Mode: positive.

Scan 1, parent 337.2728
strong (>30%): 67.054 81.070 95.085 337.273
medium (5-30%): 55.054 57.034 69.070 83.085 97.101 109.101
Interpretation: The ion is C21H37O3+. Estimated probability 1.00. Elutes at 7.5 min.
Peak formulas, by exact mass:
- 55.054 = C4H7+
- 57.034 = C3H5O+
- 67.054 = C5H7+
- 69.070 = C5H9+
- 81.070 = C6H9+
- 83.085 = C6H11+
- 95.085 = C7H11+
- 97.101 = C7H13+
- 109.101 = C8H13+
- 337.273 = C21H37O3+ (precursor)

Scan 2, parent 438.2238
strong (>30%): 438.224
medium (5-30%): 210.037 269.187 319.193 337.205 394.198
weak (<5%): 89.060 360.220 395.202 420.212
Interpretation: Likely formula C24H33NO5 ([M+Na]+, ion C24H33NNaO5+). Estimated probability 0.98. Elutes at 7.6 min.
Peak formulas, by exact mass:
- 210.037 = C7H9NNaO5+
- 269.187 = C17H26NaO+
- 319.193 = C22H25NO+•
- 394.198 = C22H29NNaO4+ loss of C2H4O
- 420.212 = C24H31NNaO4+ loss of H2O
- 438.224 = C24H33NNaO5+ (precursor)

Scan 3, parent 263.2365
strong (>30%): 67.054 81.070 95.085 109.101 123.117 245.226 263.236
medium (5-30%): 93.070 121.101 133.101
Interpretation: The ion is C18H31O+. Class: Fatty Acyls. Estimated probability 1.00. Elutes at 7.5 min.
Peak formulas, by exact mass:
- 67.054 = C5H7+
- 81.070 = C6H9+
- 93.070 = C7H9+
- 95.085 = C7H11+
- 109.101 = C8H13+
- 121.101 = C9H13+
- 123.117 = C9H15+
- 133.101 = C10H13+
- 245.226 = C18H29+ loss of H2O
- 263.236 = C18H31O+ (precursor)

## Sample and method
Sample origin: Alternaria
MS platform: Q Exactive
Material: fungal culture extract
Extract: ethyl acetate
Time: 3 weeks
Method: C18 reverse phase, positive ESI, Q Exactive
Title: Chemical and Genetic Fungal Diversity
Keywords: LCMS, ALTERNARIA
